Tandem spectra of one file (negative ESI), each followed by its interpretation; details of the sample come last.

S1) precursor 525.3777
82.016		1
97.065		3
123.081		1
125.097		65 <C8H13O->
169.086		1
181.060		1
187.097		36 <C9H15O4->
243.123		19 <C12H19O5->
243.166		1
261.133		22 <C12H21O6->
281.247		100 <C18H33O2->
347.423		1
374.201		1
525.377		80 <C30H53O7- precursor>
ID: Ion formula C30H53O7-; adduct and structure open. Confidence 1.00. Elutes at 2.7 min. CE 35.

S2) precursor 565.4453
139.112		3
171.102		8 <C9H15O3->
183.138		1
193.123		2
211.133		7 <C12H19O3->
229.143		1
253.216		85 <C16H29O2->
293.211		24 <C18H29O3->
311.221		100 <C18H31O4->
329.232		9 <C18H33O5->
565.445		63 <C34H61O6- precursor>
ID: Ion formula C34H61O6-; adduct and structure open. Confidence 0.98. Elutes at 2.8 min. CE 35.

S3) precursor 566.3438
78.959		2
152.995		2
168.042		2
224.068		8 <C7H15NO5P->
242.079		2
281.247		100 <C18H33O2->
506.323		94 <C25H49NO7P- (C2H4O2 lost)>
506.368		1
566.345		2 <C27H53NO9P- precursor>
ID: LPC 18:1, C26H52NO7P, [M+HCOO]-; lysophosphatidylcholine by its class-specific fragments. Elutes at 2.5 min. CE 35.

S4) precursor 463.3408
123.044		4 <C7H7O2->
136.052		6
151.076		1
207.068		1
276.244		1
281.247		1
419.317		2
419.351		100 <C27H47O3- (CO2 lost)>
ID: Ion formula C28H47O5-; adduct and structure open. Confidence 0.98. Elutes at 2.7 min. CE 35.

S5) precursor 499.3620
94.129		2
97.065		5 <C6H9O->
109.086		2
125.096		63 <C8H13O->
181.061		9
187.097		36 <C9H15O4->
243.123		24 <C12H19O5->
255.232		100 <C16H31O2->
261.133		25 <C12H21O6->
281.247		4 <C18H33O2->
362.344		2
442.903		2
499.362		84 <C28H51O7- precursor>
ID: Ion formula C28H51O7-; adduct and structure open. Confidence 1.00. Elutes at 2.7 min. CE 35.

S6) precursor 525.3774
78.959		3
80.965		3
97.066		3
109.040		2
125.097		76 <C8H13O->
137.015		2
151.112		2
152.995		2
162.072		2
169.086		2
169.123		3
186.980		2
187.097		43 <C9H15O4->
223.119		17 <C9H19O6->
227.200		2
240.240		2
241.129		22 <C9H21O7->
243.123		11 <C12H19O5->
261.133		31 <C12H21O6->
281.247		100 <C18H33O2->
461.351		2
464.311		2
465.281		3
465.316		43 <C27H45O6- (C3H8O lost)>
479.358		49
525.378		96 <C30H53O7- precursor>
ID: Ion formula C30H53O7-; adduct and structure open. Confidence 0.96. Elutes at 2.6 min. CE 35.

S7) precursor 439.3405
81.034		2
157.086		4
175.097		4
253.216		2
281.247		100 <C18H33O2- (C8H14O3 lost)>
395.315		3
439.341		2 <C26H47O5- precursor>
ID: Likely formula C26H48O5 ([M-H]-, ion C26H47O5-). Confidence 0.96. Elutes at 2.6 min. CE 35.

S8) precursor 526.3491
78.958		7 <O3P->
125.096		9 <C8H13O->
126.100		3
168.042		5 <C4H11NO4P->
187.096		4
188.100		2
243.123		2
244.126		1
261.133		3
281.247		7 <C18H33O2->
282.250		8
341.304		1
377.244		7 <C19H38O5P- (C6H15NO3 lost)>
395.255		2
462.352		1
466.328		100 <C23H49NO6P- (C2H4O2 lost)>
480.361		4
ID: Ion formula C25H53NO8P-; adduct and structure open. Class: Glycerophospholipids. Confidence 0.99. Elutes at 2.6 min. CE 35.

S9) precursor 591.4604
130.967		2
139.112		3 <C9H15O->
171.102		17 <C9H15O3->
267.098		3
279.231		56 <C18H31O2->
291.194		3 <C18H27O3->
293.211		23 <C18H29O3->
295.226		4 <C18H31O3->
297.242		20 <C18H33O3->
311.221		55 <C18H31O4->
329.231		7 <C18H33O5->
573.449		3 <C36H61O5- (H2O lost)>
591.460		100 <C36H63O6- precursor>
ID: Ion formula C36H63O6-; adduct and structure open. Class: Fatty Acyls. Confidence 0.99. Elutes at 2.7 min. CE 35.

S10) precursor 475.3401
111.855		5
137.060		10 <C8H9O2->
165.055		45 <C9H9O3->
209.044		7 <C10H9O5->
302.825		5
339.990		5
347.699		5
409.703		5
475.341		100 <C29H47O5- precursor>
ID: Ion formula C29H47O5-; adduct and structure open. Confidence 0.99. Elutes at 2.7 min. CE 35.

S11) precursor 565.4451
78.944		1
117.080		1
139.112		8 <C9H15O->
171.102		18 <C9H15O3->
193.122		2
211.133		6 <C12H19O3->
253.216		92 <C16H29O2->
266.986		1
272.754		2
281.248		1
293.211		28 <C18H29O3->
311.221		100 <C18H31O4->
329.232		10 <C18H33O5->
565.445		92 <C34H61O6- precursor>
ID: Ion formula C34H61O6-; adduct and structure open. Confidence 0.98. Elutes at 2.7 min. CE 35.

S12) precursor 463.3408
123.044		5 <C7H7O2->
136.052		7
151.076		2
417.334		1
419.351		100 <C27H47O3- (CO2 lost)>
463.340		2 <C28H47O5- precursor>
ID: Ion formula C28H47O5-; adduct and structure open. Confidence 0.98. Elutes at 2.6 min. CE 35.

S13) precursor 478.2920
109.872		2
117.861		2
123.873		2
140.011		3
143.040		2
196.037		7 <C5H11NO5P->
225.031		2
243.117		2
244.242		2
281.247		100 <C18H33O2- (C5H12NO5P lost)>
378.292		2
478.292		47 <C23H45NO7P- precursor>
ID: lysophosphatidylethanolamine; LPE 18:1; C23H46NO7P; [M-H]-. Elutes at 2.6 min. CE 35.

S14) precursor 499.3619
97.065		7 <C6H9O->
115.868		3
121.927		3
125.096		84 <C8H13O->
187.096		56 <C9H15O4->
218.797		3
243.122		24 <C12H19O5->
255.232		91 <C16H31O2->
261.133		30 <C12H21O6->
281.248		7 <C18H33O2->
313.006		3
334.718		3
499.362		100 <C28H51O7- precursor>
ID: Ion formula C28H51O7-; adduct and structure open. Class: Glycerolipids. Confidence 1.00. Elutes at 2.6 min. CE 35.

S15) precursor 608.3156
112.985		100 <C2H2NaO4->
135.971		3
185.117		4
224.818		3
255.232		6 <C16H31O2->
293.210		4
294.214		4
295.226		7
296.230		5
304.233		3
315.800		3
327.214		3
328.220		4
ID: Ion formula C26H52NNaO11P-; adduct and structure open. Another ion of the same compound would help confirm this. Confidence 0.96. Elutes at 2.5 min. CE 35.

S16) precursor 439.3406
94.857		1
157.086		3
170.857		1
171.102		2
175.097		3
255.231		2
281.247		100 <C18H33O2- (C8H14O3 lost)>
298.947		1
328.212		1
389.963		1
439.343		2 <C26H47O5- precursor>
ID: Likely formula C26H48O5 ([M-H]-, ion C26H47O5-). Confidence 0.96. Elutes at 2.7 min. CE 35.

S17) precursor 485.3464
111.081		65 <C7H11O->
112.985		14
153.022		13
173.081		34 <C8H13O4->
229.107		22 <C11H17O5->
247.117		23 <C11H19O6->
255.232		100 <C16H31O2->
276.844		8
301.726		7
348.340		7
383.241		7 <C21H35O6- (C6H14O lost)>
417.212		18
485.347		72 <C27H49O7- precursor>
ID: Ion formula C27H49O7-; adduct and structure open. Class: Glycerolipids. Confidence 0.99. Elutes at 2.5 min. CE 35.

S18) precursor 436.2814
78.959		17 <O3P->
94.963		1
122.001		1
125.071		1
140.011		12 <C2H7NO4P->
152.995		1 <C3H6O5P->
155.066		1
160.874		1
176.222		1
192.907		1
196.037		24 <C5H11NO5P->
237.222		1
239.237		18 <C16H31O- (C5H12NO5P lost)>
250.162		1
252.865		1
375.229		3 <C19H36O5P- (C2H7NO lost)>
436.281		100 <C21H43NO6P- precursor>
ID: Ion formula C21H43NO6P-; adduct and structure open. Confidence 1.00. Elutes at 2.7 min. CE 35.

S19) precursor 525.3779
109.085		4
122.864		6
125.096		74 <C8H13O->
187.097		39 <C9H15O4->
243.123		19 <C12H19O5->
261.133		26 <C12H21O6->
281.247		92 <C18H33O2->
525.378		100 <C30H53O7- precursor>
ID: Ion formula C30H53O7-; adduct and structure open. Confidence 1.00. Elutes at 2.8 min. CE 35.

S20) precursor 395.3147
85.065		4 <C5H9O->
85.885		4
97.886		4
113.060		10 <C6H9O2->
123.893		4
131.071		37 <C6H11O3->
140.902		4
187.168		4 <C11H23O2->
251.904		4
281.247		100 <C18H33O2- (C6H10O2 lost)>
327.289		8 <C20H39O3- (C4H4O lost)>
343.253		4
384.905		5
395.316		11 <C24H43O4- precursor>
ID: Likely formula C24H44O4 ([M-H]-, ion C24H43O4-). Class: Fatty Acyls. Confidence 0.93. Elutes at 2.7 min. CE 35.

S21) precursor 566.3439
75.953		1
78.959		2
84.899		1
124.861		1
152.995		2
168.042		2
224.068		7 <C7H15NO5P->
242.079		2
281.247		100 <C18H33O2->
506.323		90 <C25H49NO7P- (C2H4O2 lost)>
566.345		4 <C27H53NO9P- precursor>
ID: Lipid: LPC 18:1 (C26H52NO7P, [M+HCOO]-). Double-bond position and branching are not determined. Elutes at 2.6 min. CE 35.

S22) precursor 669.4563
102.105		3
125.096		37 <C8H13O->
153.877		3
187.097		22 <C9H15O4->
230.096		3
231.192		3
243.123		6 <C12H19O5->
255.232		25 <C16H31O2->
257.723		3
261.133		14 <C12H21O6->
299.748		3
375.098		4
415.192		4
431.227		6 <C21H35O9->
436.728		4
474.385		3
499.362		6 <C28H51O7- (C9H14O3 lost)>
623.446		3 <C36H63O8- (CH2O2 lost)>
669.456		100 <C37H65O10- precursor>
ID: Ion formula C37H65O10-; adduct and structure open. Class: Glycerolipids. Confidence 0.99. Elutes at 2.5 min. CE 35.

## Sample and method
Acquired on: Obitrap ID-X Tribrid
Run type: pooled QC
Method: HILIC, negative ESI, metabolomics
Run details: material: Bone
Project: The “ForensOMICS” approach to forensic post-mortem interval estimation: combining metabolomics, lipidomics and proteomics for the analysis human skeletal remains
